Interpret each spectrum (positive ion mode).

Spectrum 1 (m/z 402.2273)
pk 81.0705 22 C6H9+, pk 91.0547 100 C7H7+, pk 93.0704 22 C7H9+, pk 95.0860 20 C7H11+, pk 105.0703 35 C8H9+, pk 107.0859 49 C8H11+, pk 109.0652 24 C7H9O+, pk 117.0701 28 C9H9+, pk 119.0858 30 C9H11+, pk 120.0811 22 C8H10N+, pk 121.0650 18 C8H9O+, pk 129.0700 25 C10H9+, pk 131.0857 41, pk 133.1013 39, pk 135.0806 96, pk 143.0856 22 C11H11+, pk 145.1012 23, pk 147.0571 16, pk 147.0805 25 C10H11O+, pk 147.1169 31 C11H15+, pk 157.1012 22 C12H13+, pk 159.0806 17 C11H11O+, pk 159.1169 17 C12H15+, pk 161.0961 48 C11H13O+, pk 161.1325 50 C12H17+, pk 169.1010 28 C13H13+, pk 171.0804 17 C12H11O+, pk 175.1117 26 C12H15O+, pk 179.1065 15 C11H15O2+, pk 187.1117 17 C13H15O+, pk 249.1649 17 C19H21+, pk 291.1749 27 C21H23O+, pk 309.1857 19 C21H25O2+ (loss of C2H7NO3), pk 366.2067 24 C23H28NO3+ (loss of 2 H2O), pk 384.2176 68 C23H30NO4+ (loss of H2O), pk 402.2321 16 C23H32NO5+ (precursor)
Result: The ion is C23H32NO5+. Estimated probability 0.97. Retention time: 493 s.

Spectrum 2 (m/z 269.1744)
pk 81.0704 4 C6H9+, pk 93.0703 5 C7H9+, pk 95.0859 6 C7H11+, pk 107.0858 8 C8H11+, pk 109.1014 5 C8H13+, pk 121.0649 4 C8H9O+, pk 121.1013 6, pk 123.0806 5, pk 131.0856 4, pk 135.1168 4 C10H15+, pk 149.0961 4 C10H13O+, pk 149.1324 6 C11H17+, pk 163.1480 4 C12H19+, pk 165.1273 15 C11H17O+, pk 173.1324 7 C13H17+ (loss of C2H8O4), pk 191.1429 15 C13H19O+ (loss of C2H6O3), pk 195.1013 4 C11H15O3+ (loss of C4H10O), pk 209.1534 100 C13H21O2+ (loss of C2H4O2), pk 233.1534 5 C15H21O2+ (loss of 2 H2O), pk 251.1639 47 C15H23O3+ (loss of H2O), pk 269.1748 6 C15H25O4+ (precursor)
Result: Ion C15H25O4+, likely [M+H]+ of C15H24O4; structure open. Estimated probability 0.92. Retention time: 486 s.

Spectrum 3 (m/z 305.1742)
pk 79.0548 18 C6H7+, pk 81.0705 27 C6H9+, pk 91.0547 22 C7H7+, pk 93.0704 27 C7H9+, pk 95.0496 19 C6H7O+, pk 95.0860 23 C7H11+, pk 105.0703 23 C8H9+, pk 107.0495 18 C7H7O+, pk 107.0859 27 C8H11+, pk 109.0651 28 C7H9O+, pk 109.1015 18 C8H13+, pk 119.0858 28 C9H11+, pk 121.0650 24 C8H9O+, pk 121.1014 20, pk 129.0700 16 C10H9+, pk 131.0856 24, pk 133.1012 22, pk 135.0805 20, pk 143.0856 17 C11H11+, pk 145.1012 25, pk 147.0805 17 C10H11O+, pk 149.0962 20 C10H13O+, pk 151.0755 17 C9H11O2+, pk 157.1011 19 C12H13+, pk 159.1167 18 C12H15+, pk 161.0961 22 C11H13O+, pk 171.1169 17 C13H15+, pk 173.0962 20 C12H13O+, pk 189.0910 16 C12H13O2+, pk 200.9908 16, pk 227.1431 17 C16H19O+ (loss of C2H6O3), pk 245.1170 19 C15H17O3+ (loss of C3H8O), pk 245.1541 25 C16H21O2+ (loss of C2H4O2), pk 247.1327 41 C15H19O3+ (loss of C3H6O), pk 287.1648 45 C18H23O3+ (loss of H2O), pk 305.1746 100 C18H25O4+ (precursor)
Result: The ion is C18H25O4+. Estimated probability 1.00. Retention time: 471 s.

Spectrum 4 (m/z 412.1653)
pk 81.0704 3, pk 91.0547 6 C7H7+, pk 93.0704 3, pk 95.0496 4, pk 107.0495 42 C7H7O+, pk 179.1065 4, pk 200.0818 17 C11H10N3O+, pk 245.1171 4, pk 259.1322 3, pk 261.1019 7 C17H13N2O+, pk 278.1287 79 C17H16N3O+, pk 287.1277 12, pk 288.1129 11 C18H14N3O+, pk 345.1696 10, pk 377.1960 5, pk 412.1653 100 C25H22N3O3+ (precursor)
Result: Tentative: Coelenteramide (C25H21N3O3, [M+H]+), O=C(Cc1ccc(O)cc1)Nc1ncc(-c2ccc(O)cc2)nc1Cc1ccccc1, or a close isomer. Class: Benzenoids > Benzene and substituted derivatives. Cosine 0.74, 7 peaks. Retention time: 470 s.

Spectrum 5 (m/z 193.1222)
pk 79.0548 11 C6H7+, pk 81.0705 16 C6H9+, pk 91.0547 33 C7H7+, pk 93.0704 20 C7H9+, pk 95.0496 12 C6H7O+ (loss of C6H10O), pk 95.0861 17 C7H11+ (loss of C5H6O2), pk 105.0703 61 C8H9+ (loss of C4H8O2), pk 107.0859 16 C8H11+ (loss of C4H6O2), pk 109.0652 17 C7H9O+ (loss of C5H8O), pk 109.1015 13 C8H13+ (loss of C4H4O2), pk 119.0858 66 C9H11+ (loss of C3H6O2), pk 121.1014 13, pk 123.0807 12, pk 123.1169 9 C9H15+ (loss of C3H2O2), pk 129.0701 9 C10H9+ (loss of C2H8O2), pk 131.0857 16, pk 133.0650 24 C9H9O+ (loss of C3H8O), pk 133.1013 90, pk 135.0805 9, pk 135.1169 13 C10H15+ (loss of C2H2O2), pk 137.0961 12 C9H13O+ (loss of C3H4O), pk 147.0805 21 C10H11O+ (loss of C2H6O), pk 147.1168 89 C11H15+ (loss of CH2O2), pk 149.0961 14 C10H13O+ (loss of C2H4O), pk 151.0755 13 C9H11O2+ (loss of C3H6), pk 151.1118 20 C10H15O+ (loss of C2H2O), pk 152.1197 13, pk 157.1012 11 C12H13+ (loss of 2 H2O), pk 161.0597 17, pk 161.0961 13 C11H13O+ (loss of CH4O), pk 165.0909 10 C10H13O2+ (loss of C2H4), pk 165.1274 29 C11H17O+ (loss of CO), pk 175.0759 9, pk 175.1118 40 C12H15O+ (loss of H2O), pk 175.1482 13, pk 193.1222 100 C12H17O2+ (precursor)
Result: The ion is C12H17O2+. Estimated probability 1.00. Retention time: 494 s.

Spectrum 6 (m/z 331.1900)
pk 79.0549 21 C6H7+, pk 81.0705 34 C6H9+, pk 83.0498 17 C5H7O+, pk 91.0547 22 C7H7+, pk 93.0704 29 C7H9+, pk 95.0496 27 C6H7O+, pk 95.0860 30 C7H11+, pk 97.0653 19 C6H9O+, pk 105.0702 29 C8H9+, pk 107.0859 43 C8H11+, pk 109.0651 27 C7H9O+, pk 109.1015 25 C8H13+, pk 117.0700 17 C9H9+, pk 119.0858 35 C9H11+, pk 121.0650 21 C8H9O+, pk 121.1014 20, pk 123.0807 28, pk 125.0963 34 C8H13O+, pk 129.0699 17 C10H9+, pk 131.0856 27, pk 133.1014 23, pk 135.0806 18, pk 143.0855 22 C11H11+, pk 145.1012 23, pk 147.0807 22 C10H11O+, pk 149.0962 22 C10H13O+, pk 157.1011 20 C12H13+, pk 159.0804 18 C11H11O+, pk 159.1171 17 C12H15+, pk 161.0960 27 C11H13O+, pk 183.1167 19 C14H15+, pk 189.0910 17 C12H13O2+, pk 207.1011 34 C12H15O3+, pk 211.1120 17 C15H15O+, pk 313.1803 38 C20H25O3+ (loss of H2O), pk 331.1897 100 C20H27O4+ (precursor)
Result: The ion is C20H27O4+. Estimated probability 0.99. Retention time: 469 s.

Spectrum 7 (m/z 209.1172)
pk 79.0548 12 C6H7+, pk 81.0705 10 C6H9+, pk 83.0497 9 C5H7O+, pk 91.0547 22 C7H7+, pk 93.0703 30 C7H9+, pk 95.0496 15 C6H7O+, pk 95.0860 11 C7H11+, pk 97.0652 10 C6H9O+, pk 99.0809 7 C6H11O+, pk 105.0702 22 C8H9+, pk 107.0858 74 C8H11+, pk 109.0651 14 C7H9O+, pk 109.1014 9 C8H13+, pk 117.0700 8 C9H9+ (loss of C3H8O3), pk 121.0650 9 C8H9O+ (loss of C4H8O2), pk 121.1013 39, pk 123.0806 9, pk 123.1170 8 C9H15+ (loss of C3H2O3), pk 131.0856 34, pk 133.1012 16, pk 135.0805 50, pk 135.1167 12 C10H15+ (loss of C2H2O3), pk 145.1011 8, pk 149.0599 11 C9H9O2+ (loss of C3H8O), pk 149.0961 100 C10H13O+ (loss of C2H4O2), pk 149.1323 13, pk 151.1116 7 C10H15O+ (loss of C2H2O2), pk 153.0909 7 C9H13O2+ (loss of C3H4O), pk 163.1117 11 C11H15O+ (loss of CH2O2), pk 163.1481 7, pk 173.1325 11, pk 177.0909 44 C11H13O2+ (loss of CH4O), pk 191.1065 10 C12H15O2+ (loss of H2O), pk 191.1429 15, pk 195.1015 8 C11H15O3+ (loss of CH2), pk 209.1168 19 C12H17O3+ (precursor)
Result: The ion is C12H17O3+. Estimated probability 1.00. Retention time: 481 s.

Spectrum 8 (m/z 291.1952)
pk 81.0704 9 C6H9+, pk 91.0546 6 C7H7+, pk 93.0703 13 C7H9+, pk 95.0496 7 C6H7O+, pk 95.0860 12 C7H11+, pk 105.0702 9 C8H9+, pk 107.0859 10 C8H11+, pk 109.0651 9 C7H9O+, pk 109.1015 8 C8H13+, pk 111.0807 48 C7H11O+, pk 119.0857 9 C9H11+, pk 121.1013 9, pk 123.0806 18, pk 131.0855 8, pk 133.1012 9, pk 135.0805 12, pk 145.1011 9, pk 147.1168 7 C11H15+, pk 149.0960 8 C10H13O+, pk 151.0753 100 C9H11O2+, pk 157.1010 9 C12H13+, pk 161.0959 9 C11H13O+, pk 163.1116 9 C11H15O+, pk 171.1167 9 C13H15+, pk 175.1116 7 C12H15O+, pk 177.0908 6 C11H13O2+, pk 179.1065 8 C11H15O2+, pk 189.1273 34 C13H17O+, pk 197.1170 14 C11H17O3+ (loss of C7H10), pk 207.1379 75 C13H19O2+ (loss of C5H8O), pk 213.1272 6 C15H17O+ (loss of C3H10O2), pk 217.1221 9 C14H17O2+ (loss of C4H10O), pk 231.1375 10 C15H19O2+ (loss of C3H8O), pk 273.1487 7, pk 273.1846 12 C18H25O2+ (loss of H2O), pk 291.1950 48 C18H27O3+ (precursor)
Result: The ion is C18H27O3+. Estimated probability 0.99. Retention time: 500 s.

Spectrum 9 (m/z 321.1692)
pk 79.0548 24 C6H7+, pk 81.0705 38 C6H9+, pk 91.0547 24 C7H7+, pk 93.0704 34 C7H9+, pk 95.0496 22 C6H7O+, pk 95.0860 30 C7H11+, pk 105.0702 28 C8H9+, pk 107.0859 29 C8H11+, pk 109.0651 31 C7H9O+, pk 109.1015 23 C8H13+, pk 117.0701 21 C9H9+, pk 119.0857 31 C9H11+, pk 121.0650 19 C8H9O+, pk 129.0699 18 C10H9+, pk 131.0856 32, pk 133.1013 26, pk 135.0805 26, pk 143.0857 19 C11H11+, pk 145.1012 30, pk 147.0804 19 C10H11O+, pk 147.1169 18 C11H15+, pk 149.0962 18 C10H13O+, pk 157.1010 24 C12H13+, pk 159.1168 25 C12H15+, pk 161.0961 18 C11H13O+, pk 169.1009 20 C13H13+, pk 171.1167 17 C13H15+, pk 173.0961 19 C12H13O+, pk 183.1166 19 C14H15+, pk 187.1117 19 C13H15O+, pk 211.1484 18 C16H19+, pk 243.1380 18 C16H19O2+ (loss of C2H6O3), pk 261.1488 22 C16H21O3+ (loss of C2H4O2), pk 303.1591 29 C18H23O4+ (loss of H2O), pk 303.1958 19, pk 321.1679 100 C18H25O5+ (precursor)
Result: The ion is C18H25O5+. Estimated probability 0.99. Retention time: 470 s.

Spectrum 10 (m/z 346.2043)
pk 110.0603 31 C6H8NO+, pk 128.0707 19 C6H10NO2+, pk 129.0547 4 C6H9O3+, pk 135.0804 5, pk 135.1168 5 C10H15+, pk 158.0633 33 C7H12NOS+, pk 159.0474 8 C7H11O2S+, pk 176.0739 100 C7H14NO2S+, pk 194.0844 66 C7H16NO3S+, pk 298.2010 40 C16H28NO4+ (loss of CH4S), pk 328.1938 21 C17H30NO3S+ (loss of H2O), pk 346.2045 48 C17H32NO4S+ (precursor)
Result: Best ion formula, uncertain: C17H32NO4S+. Estimated probability 0.87. Retention time: 480 s.

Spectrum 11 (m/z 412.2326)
pk 105.0702 4 C8H9+, pk 107.0495 4 C7H7O+, pk 107.0859 4 C8H11+, pk 119.0856 5 C9H11+, pk 131.0856 4, pk 191.0702 7 C11H11O3+, pk 245.1168 7, pk 261.1490 7 C16H21O3+, pk 278.1284 5, pk 285.1484 5 C18H21O3+, pk 287.1276 13, pk 303.1588 65 C18H23O4+, pk 345.1694 100 C20H25O5+ (loss of CH9NO2), pk 363.1797 5 C20H27O6+ (loss of CH7NO), pk 377.1956 96 C21H29O6+ (loss of H2O + NH3)
Result: Ion C21H34NO7+, likely [M+NH4]+ of C21H30O7; structure open. Estimated probability 0.92. Retention time: 486 s.

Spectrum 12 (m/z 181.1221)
pk 79.0548 5 C6H7+, pk 81.0705 5 C6H9+, pk 83.0497 9 C5H7O+ (loss of C6H10O), pk 85.0289 2 C4H5O2+ (loss of C7H12), pk 91.0546 3 C7H7+ (loss of C4H10O2), pk 93.0703 12 C7H9+ (loss of C4H8O2), pk 95.0496 4 C6H7O+ (loss of C5H10O), pk 95.0860 9 C7H11+ (loss of C4H6O2), pk 97.0652 6 C6H9O+ (loss of C5H8O), pk 105.0702 3 C8H9+ (loss of C3H8O2), pk 107.0495 4 C7H7O+ (loss of C4H10O), pk 107.0858 21 C8H11+ (loss of C3H6O2), pk 109.0651 2 C7H9O+ (loss of C4H8O), pk 109.1015 2 C8H13+ (loss of C3H4O2), pk 111.0443 24 C6H7O2+ (loss of C5H10), pk 111.0807 2 C7H11O+ (loss of C4H6O), pk 117.0701 2 C9H9+ (loss of C2H8O2), pk 119.0857 3 C9H11+ (loss of C2H6O2), pk 121.0650 10 C8H9O+ (loss of C3H8O), pk 121.1013 23, pk 123.0806 8, pk 125.0598 30 C7H9O2+ (loss of C4H8), pk 135.0805 8, pk 135.1168 26 C10H15+ (loss of CH2O2), pk 139.0753 6 C8H11O2+ (loss of C3H6), pk 139.1116 2 C9H15O+ (loss of C2H2O), pk 145.1011 12, pk 149.0961 2 C10H13O+ (loss of CH4O), pk 153.1273 3 C10H17O+ (loss of CO), pk 163.0751 2, pk 163.1117 38 C11H15O+ (loss of H2O), pk 181.1222 100 C11H17O2+ (precursor)
Result: The ion is C11H17O2+. Estimated probability 1.00. Retention time: 478 s.

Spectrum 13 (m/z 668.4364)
pk 79.0548 4 C6H7+, pk 81.0705 5 C6H9+, pk 85.0654 7 C5H9O+, pk 88.0399 34 C3H6NO2+, pk 91.0546 4 C7H7+, pk 93.0704 8 C7H9+, pk 95.0497 3 C6H7O+, pk 95.0860 6 C7H11+, pk 101.0602 4 C5H9O2+, pk 105.0703 4 C8H9+, pk 107.0859 11 C8H11+, pk 109.0652 3 C7H9O+, pk 109.1015 5 C8H13+, pk 111.0807 9 C7H11O+, pk 113.0600 4 C6H9O2+, pk 119.0857 9 C9H11+, pk 121.1014 14, pk 131.0856 3, pk 133.1012 6, pk 135.0805 5, pk 135.1169 5 C10H15+, pk 137.0962 6 C9H13O+, pk 145.1011 4, pk 147.1169 4 C11H15+, pk 149.0962 4 C10H13O+, pk 151.1116 3 C10H15O+, pk 155.1067 7 C9H15O2+, pk 161.0961 4 C11H13O+, pk 175.1482 7 C13H19+, pk 211.1332 3 C12H19O3+, pk 238.1803 3 C14H24NO2+, pk 280.1906 7 C16H26NO3+, pk 298.2012 11 C16H28NO4+, pk 632.4164 4 C36H58NO8+ (loss of 2 H2O), pk 650.4266 15 C36H60NO9+ (loss of H2O), pk 668.4371 100 C36H62NO10+ (precursor)
Result: The ion is C36H62NO10+. Estimated probability 0.99. Retention time: 501 s.

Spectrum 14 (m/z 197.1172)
pk 79.0549 16 C6H7+, pk 81.0705 38 C6H9+, pk 83.0497 8 C5H7O+, pk 83.0861 10 C6H11+, pk 85.0653 10 C5H9O+, pk 91.0547 44 C7H7+, pk 93.0704 32 C7H9+, pk 95.0496 19 C6H7O+, pk 95.0860 66 C7H11+, pk 97.0652 11 C6H9O+, pk 105.0702 44 C8H9+ (loss of C3H8O3), pk 107.0495 27 C7H7O+ (loss of C4H10O2), pk 107.0859 50 C8H11+ (loss of C3H6O3), pk 109.0651 16 C7H9O+ (loss of C4H8O2), pk 109.1015 73 C8H13+ (loss of C3H4O3), pk 119.0857 43 C9H11+ (loss of C2H6O3), pk 121.0649 11 C8H9O+ (loss of C3H8O2), pk 121.1013 27, pk 123.0806 38, pk 123.1170 22 C9H15+ (loss of C2H2O3), pk 125.0597 8 C7H9O2+ (loss of C4H8O), pk 133.1013 100, pk 135.1169 48 C10H15+ (loss of CH2O3), pk 137.0598 31 C8H9O2+ (loss of C3H8O), pk 137.0961 70 C9H13O+ (loss of C2H4O2), pk 139.0754 15 C8H11O2+ (loss of C3H6O), pk 143.0855 7 C11H11+ (loss of 3 H2O), pk 147.0805 11 C10H11O+ (loss of CH6O2), pk 151.1118 38 C10H15O+ (loss of CH2O2), pk 151.1481 17, pk 161.0961 39 C11H13O+ (loss of 2 H2O), pk 161.1324 14, pk 165.0910 48 C10H13O2+ (loss of CH4O), pk 169.1223 9 C10H17O2+ (loss of CO), pk 179.1066 90 C11H15O2+ (loss of H2O), pk 197.1171 85 C11H17O3+ (precursor)
Result: Ion C11H17O3+, likely [M+H]+ of C11H16O3; structure open. Estimated probability 0.76. Retention time: 469 s.

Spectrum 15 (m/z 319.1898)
pk 79.0549 37 C6H7+, pk 81.0705 66 C6H9+, pk 83.0498 32 C5H7O+, pk 91.0547 39 C7H7+, pk 93.0703 52 C7H9+, pk 95.0496 37 C6H7O+, pk 95.0860 45 C7H11+, pk 97.0653 35 C6H9O+, pk 101.0601 30 C5H9O2+, pk 105.0702 45 C8H9+, pk 107.0859 47 C8H11+, pk 109.0651 47 C7H9O+, pk 109.1015 32 C8H13+, pk 117.0701 30 C9H9+, pk 119.0857 47 C9H11+, pk 121.0650 32 C8H9O+, pk 121.1014 37, pk 123.0806 27, pk 129.0700 26 C10H9+, pk 131.0856 38, pk 133.1013 36, pk 135.0806 38, pk 137.0598 26 C8H9O2+, pk 137.0961 25 C9H13O+, pk 143.0857 30 C11H11+, pk 145.1012 39, pk 147.0804 30 C10H11O+, pk 149.0961 28 C10H13O+, pk 151.0753 40 C9H11O2+, pk 157.1013 32 C12H13+, pk 159.1169 30 C12H15+, pk 161.0960 33 C11H13O+, pk 171.1167 32 C13H15+, pk 301.1437 32, pk 301.1800 47 C19H25O3+ (loss of H2O), pk 319.1899 100 C19H27O4+ (precursor)
Result: The ion is C19H27O4+. Estimated probability 0.93. Retention time: 474 s.

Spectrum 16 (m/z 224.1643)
pk 85.0290 6 C4H5O2+, pk 86.0323 3, pk 150.0902 3, pk 152.1070 4 C9H14NO+ (loss of C4H8O), pk 163.0992 3, pk 164.1065 21 C10H14NO+ (loss of C3H8O), pk 178.1214 4, pk 206.1539 64 C13H20NO+ (loss of H2O), pk 224.1644 100 C13H22NO2+ (precursor)
Result: The ion is C13H22NO2+. Estimated probability 0.99. Retention time: 475 s.

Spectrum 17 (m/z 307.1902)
pk 79.0548 16 C6H7+, pk 81.0705 27 C6H9+, pk 91.0547 15 C7H7+, pk 93.0704 25 C7H9+, pk 95.0496 17 C6H7O+, pk 95.0860 26 C7H11+, pk 99.0444 18 C5H7O2+, pk 105.0702 22 C8H9+, pk 107.0859 24 C8H11+, pk 109.0651 30 C7H9O+, pk 109.1015 23 C8H13+, pk 119.0858 35 C9H11+, pk 121.1013 18, pk 123.0806 19, pk 131.0856 20, pk 133.1012 20, pk 135.0804 19, pk 145.1012 22, pk 147.0804 21 C10H11O+, pk 149.0960 14 C10H13O+, pk 157.1010 14 C12H13+, pk 159.1169 18 C12H15+, pk 161.0960 17 C11H13O+, pk 169.1014 14, pk 171.1168 16 C13H15+, pk 173.0961 17 C12H13O+, pk 187.1116 17 C13H15O+, pk 189.1272 21 C13H17O+, pk 215.1069 16, pk 229.1225 19 C15H17O2+ (loss of C3H10O2), pk 231.1382 19 C15H19O2+ (loss of C3H8O2), pk 247.1326 18 C15H19O3+ (loss of C3H8O), pk 271.1696 20 C18H23O2+ (loss of 2 H2O), pk 289.1440 16, pk 289.1801 63 C18H25O3+ (loss of H2O), pk 307.1900 100 C18H27O4+ (precursor)
Result: The ion is C18H27O4+. Estimated probability 0.98. Retention time: 477 s.

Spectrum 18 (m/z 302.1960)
pk 81.0705 24 C6H9+, pk 88.0398 39 C3H6NO2+, pk 93.0704 4 C7H9+, pk 95.0860 8 C7H11+, pk 99.0445 5 C5H7O2+, pk 102.0554 93 C4H8NO2+, pk 107.0859 13 C8H11+, pk 109.1015 6 C8H13+, pk 121.1013 6, pk 123.1170 16 C9H15+, pk 127.0391 14 C6H7O3+, pk 130.0500 7 C5H8NO3+, pk 144.0655 6 C6H10NO3+, pk 147.1169 7 C11H15+, pk 149.0961 9 C10H13O+, pk 158.1540 14 C9H20NO+, pk 162.0760 100 C6H12NO4+, pk 165.1274 5 C11H17O+, pk 167.1067 5 C10H15O2+, pk 179.1064 4, pk 189.1273 6 C13H17O+, pk 207.1379 7 C13H19O2+ (loss of C2H9NO3), pk 217.1226 4 C14H17O2+ (loss of CH11NO3), pk 235.1329 10 C14H19O3+ (loss of CH9NO2), pk 253.1433 11 C14H21O4+ (loss of CH7NO), pk 270.1699 20 C14H24NO4+ (loss of CH4O), pk 284.1861 18 C15H26NO4+ (loss of H2O)
Result: The ion is C15H28NO5+. Estimated probability 1.00. Retention time: 491 s.

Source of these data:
Source given for the study: environmental samples
MS platform: Q Exactive
Study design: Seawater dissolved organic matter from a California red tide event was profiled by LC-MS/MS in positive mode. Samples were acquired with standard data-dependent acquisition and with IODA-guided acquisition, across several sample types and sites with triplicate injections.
Method: IODA acquisition, positive mode
Material: seawater dissolved organic matter
Project: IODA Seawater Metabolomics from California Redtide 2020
